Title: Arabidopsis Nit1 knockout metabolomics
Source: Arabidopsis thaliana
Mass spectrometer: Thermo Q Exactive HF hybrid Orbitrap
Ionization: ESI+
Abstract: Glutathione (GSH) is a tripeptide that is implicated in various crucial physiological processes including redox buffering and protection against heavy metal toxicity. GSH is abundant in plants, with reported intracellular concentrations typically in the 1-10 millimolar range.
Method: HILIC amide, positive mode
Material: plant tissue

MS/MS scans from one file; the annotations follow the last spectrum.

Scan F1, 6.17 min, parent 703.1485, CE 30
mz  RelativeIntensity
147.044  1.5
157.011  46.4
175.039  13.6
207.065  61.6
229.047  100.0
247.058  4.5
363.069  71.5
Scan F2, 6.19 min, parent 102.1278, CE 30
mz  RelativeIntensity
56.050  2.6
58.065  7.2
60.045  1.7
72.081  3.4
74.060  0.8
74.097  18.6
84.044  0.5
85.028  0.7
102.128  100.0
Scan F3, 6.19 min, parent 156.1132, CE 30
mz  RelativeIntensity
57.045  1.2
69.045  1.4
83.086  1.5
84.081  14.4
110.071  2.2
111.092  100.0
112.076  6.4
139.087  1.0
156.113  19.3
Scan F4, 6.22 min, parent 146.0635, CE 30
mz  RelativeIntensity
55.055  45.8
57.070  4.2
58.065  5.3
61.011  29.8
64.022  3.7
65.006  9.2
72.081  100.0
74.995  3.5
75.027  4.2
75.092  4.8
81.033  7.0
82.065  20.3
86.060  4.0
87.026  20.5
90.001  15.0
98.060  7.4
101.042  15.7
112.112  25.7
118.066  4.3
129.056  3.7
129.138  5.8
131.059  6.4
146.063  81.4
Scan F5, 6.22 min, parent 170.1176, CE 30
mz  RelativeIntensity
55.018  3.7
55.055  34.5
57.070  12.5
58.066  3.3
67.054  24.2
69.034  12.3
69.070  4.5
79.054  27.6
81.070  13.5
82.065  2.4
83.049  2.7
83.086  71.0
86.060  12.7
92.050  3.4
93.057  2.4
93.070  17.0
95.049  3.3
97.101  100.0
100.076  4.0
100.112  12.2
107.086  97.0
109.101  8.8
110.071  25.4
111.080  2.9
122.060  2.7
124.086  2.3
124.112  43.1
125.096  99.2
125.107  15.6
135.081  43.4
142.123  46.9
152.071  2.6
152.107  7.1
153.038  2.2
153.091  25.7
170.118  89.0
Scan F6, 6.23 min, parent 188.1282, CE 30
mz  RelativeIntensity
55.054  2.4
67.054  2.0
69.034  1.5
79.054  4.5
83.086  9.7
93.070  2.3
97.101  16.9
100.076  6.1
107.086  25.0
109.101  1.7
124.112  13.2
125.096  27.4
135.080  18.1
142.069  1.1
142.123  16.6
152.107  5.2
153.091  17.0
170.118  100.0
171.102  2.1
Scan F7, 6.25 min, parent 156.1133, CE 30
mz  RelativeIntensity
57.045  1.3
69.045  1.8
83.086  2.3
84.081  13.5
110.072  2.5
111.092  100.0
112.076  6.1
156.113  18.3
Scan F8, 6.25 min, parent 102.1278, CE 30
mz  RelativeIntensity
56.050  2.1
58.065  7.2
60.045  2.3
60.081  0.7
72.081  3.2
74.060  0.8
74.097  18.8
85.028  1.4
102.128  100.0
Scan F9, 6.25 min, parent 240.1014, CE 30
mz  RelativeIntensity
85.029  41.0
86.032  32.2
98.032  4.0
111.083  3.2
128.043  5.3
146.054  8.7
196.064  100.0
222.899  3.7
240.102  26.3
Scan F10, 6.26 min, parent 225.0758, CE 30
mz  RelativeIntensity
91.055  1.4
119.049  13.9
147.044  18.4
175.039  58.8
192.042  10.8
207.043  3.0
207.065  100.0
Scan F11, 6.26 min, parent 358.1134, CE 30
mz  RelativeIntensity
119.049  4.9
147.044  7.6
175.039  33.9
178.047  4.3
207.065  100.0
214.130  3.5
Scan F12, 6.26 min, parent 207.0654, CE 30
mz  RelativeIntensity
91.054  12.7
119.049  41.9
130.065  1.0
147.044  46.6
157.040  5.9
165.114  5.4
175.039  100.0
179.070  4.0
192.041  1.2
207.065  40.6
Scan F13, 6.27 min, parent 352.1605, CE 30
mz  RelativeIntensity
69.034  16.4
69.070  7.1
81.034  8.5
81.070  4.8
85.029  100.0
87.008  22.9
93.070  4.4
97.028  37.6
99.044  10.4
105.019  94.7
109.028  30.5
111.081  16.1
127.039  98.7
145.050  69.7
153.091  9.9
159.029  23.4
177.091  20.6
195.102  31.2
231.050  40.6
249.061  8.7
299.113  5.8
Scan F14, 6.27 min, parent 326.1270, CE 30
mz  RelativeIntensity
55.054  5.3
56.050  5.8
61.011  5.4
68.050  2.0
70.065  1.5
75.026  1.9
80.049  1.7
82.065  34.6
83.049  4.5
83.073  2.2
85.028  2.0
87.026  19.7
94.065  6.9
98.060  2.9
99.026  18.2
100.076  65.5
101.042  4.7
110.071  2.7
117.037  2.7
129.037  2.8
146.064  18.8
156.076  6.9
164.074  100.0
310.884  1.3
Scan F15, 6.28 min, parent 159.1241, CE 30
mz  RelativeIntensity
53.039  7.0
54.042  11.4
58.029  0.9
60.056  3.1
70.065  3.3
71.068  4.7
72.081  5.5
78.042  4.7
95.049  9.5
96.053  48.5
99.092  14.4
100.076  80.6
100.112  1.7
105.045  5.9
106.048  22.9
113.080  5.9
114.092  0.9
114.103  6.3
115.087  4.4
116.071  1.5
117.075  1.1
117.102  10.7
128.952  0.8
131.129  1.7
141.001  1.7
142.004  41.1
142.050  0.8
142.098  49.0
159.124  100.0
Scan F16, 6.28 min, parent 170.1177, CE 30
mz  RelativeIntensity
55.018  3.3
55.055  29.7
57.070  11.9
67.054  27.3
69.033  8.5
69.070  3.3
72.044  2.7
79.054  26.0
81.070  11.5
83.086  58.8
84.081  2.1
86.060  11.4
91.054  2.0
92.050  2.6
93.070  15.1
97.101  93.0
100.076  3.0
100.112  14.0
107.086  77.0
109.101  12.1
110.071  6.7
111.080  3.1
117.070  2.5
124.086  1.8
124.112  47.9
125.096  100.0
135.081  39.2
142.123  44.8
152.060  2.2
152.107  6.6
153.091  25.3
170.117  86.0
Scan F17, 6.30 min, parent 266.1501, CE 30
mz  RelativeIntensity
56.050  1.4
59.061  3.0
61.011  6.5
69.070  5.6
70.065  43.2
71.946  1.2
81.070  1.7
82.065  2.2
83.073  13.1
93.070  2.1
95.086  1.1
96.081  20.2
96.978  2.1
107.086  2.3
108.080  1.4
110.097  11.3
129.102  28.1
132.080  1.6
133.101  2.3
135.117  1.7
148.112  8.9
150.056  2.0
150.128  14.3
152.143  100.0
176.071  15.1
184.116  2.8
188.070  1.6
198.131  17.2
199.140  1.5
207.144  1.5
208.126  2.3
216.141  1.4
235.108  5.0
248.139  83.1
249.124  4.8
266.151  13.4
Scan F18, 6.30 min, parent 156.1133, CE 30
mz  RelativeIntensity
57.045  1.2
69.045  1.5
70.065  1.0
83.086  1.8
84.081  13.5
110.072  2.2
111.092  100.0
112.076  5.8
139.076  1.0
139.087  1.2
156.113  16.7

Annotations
F1 (703.1485): Composition C30H32NaO18+; not identified further. Class: Cinnamic acids and derivatives.
Peaks:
  157.011 = C4H6NaO5+
  175.039 = C10H7O3+
  207.065 = C11H11O4+
  229.047 = C11H10NaO4+
  247.058 = C11H12NaO5+
  363.069 = C15H16NaO9+
F2 (102.1278): Likely formula C6H15N ([M+H]+, ion C6H16N+).
Structure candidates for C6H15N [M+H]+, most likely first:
  Triethylamine, CCN(CC)CC (0.45)
  something else (0.55)
Peaks:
  58.065 = C3H8N+ (loss of C3H8)
  72.081 = C4H10N+ (loss of C2H6)
  74.097 = C4H12N+ (loss of C2H4)
  102.128 = C6H16N+ precursor
F3 (156.1132): Composition C7H14N3O+; not identified further.
Peaks:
  84.081 = C5H10N+ (loss of C2H4N2O)
  111.092 = C6H11N2+ (loss of CH3NO)
  112.076 = C6H10NO+ (loss of CH4N2)
  156.113 = C7H14N3O+ precursor
F4 (146.0635): Composition C6H12NOS+; not identified further. Class: Sulfoxides.
Peaks:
  55.055 = C4H7+ (loss of C2H5NOS)
  57.070 = C4H9+ (loss of C2H3NOS)
  58.065 = C3H8N+ (loss of C3H4OS)
  61.011 = C2H5S+ (loss of C4H7NO)
  65.006 = CH5OS+ (loss of C5H7N)
  72.081 = C4H10N+ (loss of C2H2OS)
  75.027 = C3H7S+ (loss of C3H5NO)
  81.033 = C5H5O+ (loss of CH7NS)
  82.065 = C5H8N+ (loss of CH4OS)
  86.060 = C4H8NO+ (loss of C2H4S)
  87.026 = C4H7S+ (loss of C2H5NO)
  90.001 = C2H4NOS+ (loss of C4H8)
  98.060 = C5H8NO+ (loss of CH4S)
  101.042 = C5H9S+ (loss of CH3NO)
  146.063 = C6H12NOS+ precursor
F5 (170.1176): Composition C9H16NO2+; not identified further.
Peaks:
  55.055 = C4H7+
  57.070 = C4H9+
  67.054 = C5H7+
  69.034 = C4H5O+
  69.070 = C5H9+
  79.054 = C6H7+ (loss of C3H9NO2)
  81.070 = C6H9+ (loss of C3H7NO2)
  83.086 = C6H11+ (loss of C3H5NO2)
  86.060 = C4H8NO+ (loss of C5H8O)
  93.070 = C7H9+ (loss of C2H7NO2)
  97.101 = C7H13+ (loss of C2H3NO2)
  100.112 = C6H14N+ (loss of C3H2O2)
  107.086 = C8H11+ (loss of CH5NO2)
  109.101 = C8H13+ (loss of CH3NO2)
  124.112 = C8H14N+ (loss of CH2O2)
  125.096 = C8H13O+ (loss of CH3NO)
  135.081 = C9H11O+ (loss of H2O + NH3)
  142.123 = C8H16NO+ (loss of CO)
  152.107 = C9H14NO+ (loss of H2O)
  153.091 = C9H13O2+ (loss of NH3)
  170.118 = C9H16NO2+ precursor
F6 (188.1282): Likely formula C9H17NO3 ([M+H]+, ion C9H18NO3+).
Structure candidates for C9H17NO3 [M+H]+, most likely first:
  9-amino-9-oxononanoic acid, NC(=O)CCCCCCCC(=O)O (0.35)
  8-amino-7-oxononanoic acid, CC(N)C(=O)CCCCCC(=O)O (0.07)
  8-amino-2-methyl-8-oxooctanoic acid, CC(CCCCCC(N)=O)C(=O)O (0.05)
  something else (0.53)
Peaks:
  79.054 = C6H7+
  83.086 = C6H11+
  97.101 = C7H13+ (loss of C2H5NO3)
  100.076 = C5H10NO+ (loss of C4H8O2)
  107.086 = C8H11+ (loss of CH7NO3)
  124.112 = C8H14N+ (loss of CH2O2 + H2O)
  125.096 = C8H13O+ (loss of CH5NO2)
  135.080 = C9H11O+ (loss of 2 H2O + NH3)
  142.123 = C8H16NO+ (loss of CH2O2)
  152.107 = C9H14NO+ (loss of 2 H2O)
  153.091 = C9H13O2+ (loss of H2O + NH3)
  170.118 = C9H16NO2+ (loss of H2O)
F7 (156.1133): Likely formula C7H13N3O ([M+H]+, ion C7H14N3O+).
Peaks:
  84.081 = C5H10N+ (loss of C2H4N2O)
  111.092 = C6H11N2+ (loss of CH3NO)
  112.076 = C6H10NO+ (loss of CH4N2)
  156.113 = C7H14N3O+ precursor
F8 (102.1278): Likely formula C6H15N ([M+H]+, ion C6H16N+).
Structure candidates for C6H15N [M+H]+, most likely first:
  Triethylamine, CCN(CC)CC (0.45)
  something else (0.55)
Peaks:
  58.065 = C3H8N+ (loss of C3H8)
  72.081 = C4H10N+ (loss of C2H6)
  74.097 = C4H12N+ (loss of C2H4)
  102.128 = C6H16N+ precursor
F9 (240.1014): No confident match or formula.
F10 (225.0758): Level 2: Sinapic acid | C11H12O5 | [M+H]+ | COc1cc(C=CC(=O)O)cc(OC)c1O.
Peaks:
  91.055 = C7H7+ benzyl/tropylium
  119.049 = C8H7O+
  147.044 = C9H7O2+ coumaroyl acylium
  175.039 = C10H7O3+ (loss of CH6O2)
  192.042 = C10H8O4+•
  207.065 = C11H11O4+ (loss of H2O)
F11 (358.1134): Composition C15H20NO9+; not identified further. Class: Cinnamic acids and derivatives.
Peaks:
  119.049 = C8H7O+
  147.044 = C9H7O2+
  175.039 = C10H7O3+
  207.065 = C11H11O4+
F12 (207.0654): Composition C11H11O4+; not identified further. Class: Cinnamic acids and derivatives.
Peaks:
  91.054 = C7H7+
  119.049 = C8H7O+ (loss of C3H4O3)
  147.044 = C9H7O2+ (loss of C2H4O2)
  175.039 = C10H7O3+ (loss of CH4O)
  207.065 = C11H11O4+ precursor
F13 (352.1605): Likely formula C14H22O9 ([M+NH4]+, ion C14H26NO9+).
Structure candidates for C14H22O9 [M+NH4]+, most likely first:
  CC(C)=CCOC1OC(COC(=O)CC(=O)O)C(O)C(O)C1O (in silico) (0.10)
  C=CC(C)(C)OC1OC(COC(=O)CC(=O)O)C(O)C(O)C1O (in silico) (0.04)
  something else (0.86)
Peaks:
  69.034 = C4H5O+
  69.070 = C5H9+
  81.034 = C5H5O+
  81.070 = C6H9+
  85.029 = C4H5O2+
  87.008 = C3H3O3+
  93.070 = C7H9+
  97.028 = C5H5O2+
  99.044 = C5H7O2+
  105.019 = C3H5O4+
  109.028 = C6H5O2+
  111.081 = C7H11O+
  127.039 = C6H7O3+
  145.050 = C6H9O4+
  153.091 = C9H13O2+
  159.029 = C6H7O5+
  177.091 = C11H13O2+
  195.102 = C11H15O3+
  249.061 = C9H13O8+
  299.113 = C14H19O7+ (loss of 2 H2O + NH3)
F14 (326.1270): Likely formula C12H23NO7S ([M+H]+, ion C12H24NO7S+).
Peaks:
  55.054 = C4H7+
  56.050 = C3H6N+
  61.011 = C2H5S+
  82.065 = C5H8N+
  83.049 = C5H7O+
  87.026 = C4H7S+
  94.065 = C6H8N+
  99.026 = C5H7S+
  100.076 = C5H10NO+
  101.042 = C5H9S+
  146.064 = C6H12NOS+
  164.074 = C6H14NO2S+
F15 (159.1241): Likely formula C6H14N4O ([M+H]+, ion C6H15N4O+).
Peaks:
  53.039 = C4H5+
  70.065 = C4H8N+ (loss of C2H7N3O)
  72.081 = C4H10N+ (loss of C2H5N3O)
  99.092 = C5H11N2+ (loss of CH4N2O)
  100.076 = C5H10NO+ (loss of CH5N3)
  114.103 = C5H12N3+ (loss of CH3NO)
  115.087 = C5H11N2O+ (loss of CH4N2)
  117.102 = C5H13N2O+ (loss of CH2N2)
  142.098 = C6H12N3O+ (loss of NH3)
  159.124 = C6H15N4O+ precursor
F16 (170.1177): Composition C9H16NO2+; not identified further.
Peaks:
  55.055 = C4H7+
  57.070 = C4H9+
  67.054 = C5H7+
  69.033 = C4H5O+
  79.054 = C6H7+ (loss of C3H9NO2)
  81.070 = C6H9+ (loss of C3H7NO2)
  83.086 = C6H11+ (loss of C3H5NO2)
  86.060 = C4H8NO+ (loss of C5H8O)
  93.070 = C7H9+ (loss of C2H7NO2)
  97.101 = C7H13+ (loss of C2H3NO2)
  100.112 = C6H14N+ (loss of C3H2O2)
  107.086 = C8H11+ (loss of CH5NO2)
  109.101 = C8H13+ (loss of CH3NO2)
  124.112 = C8H14N+ (loss of CH2O2)
  125.096 = C8H13O+ (loss of CH3NO)
  135.081 = C9H11O+ (loss of H2O + NH3)
  142.123 = C8H16NO+ (loss of CO)
  152.107 = C9H14NO+ (loss of H2O)
  153.091 = C9H13O2+ (loss of NH3)
  170.117 = C9H16NO2+ precursor
F17 (266.1501): Tentative composition C13H20N3O3+.
Peaks:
  69.070 = C5H9+
  70.065 = C4H8N+
  96.081 = C6H10N+
  110.097 = C7H12N+
  129.102 = C6H13N2O+
  148.112 = C10H14N+
  150.128 = C10H16N+
  152.143 = C10H18N+
  176.071 = C10H10NO2+ (loss of C3H10N2O)
  235.108 = C12H15N2O3+ (loss of CH5N)
  248.139 = C13H18N3O2+ (loss of H2O)
  249.124 = C13H17N2O3+ (loss of NH3)
  266.151 = C13H20N3O3+ precursor
F18 (156.1133): Likely formula C7H13N3O ([M+H]+, ion C7H14N3O+). Class: Carboxylic acids and derivatives.
Peaks:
  84.081 = C5H10N+ (loss of C2H4N2O)
  111.092 = C6H11N2+ (loss of CH3NO)
  112.076 = C6H10NO+ (loss of CH4N2)
  156.113 = C7H14N3O+ precursor
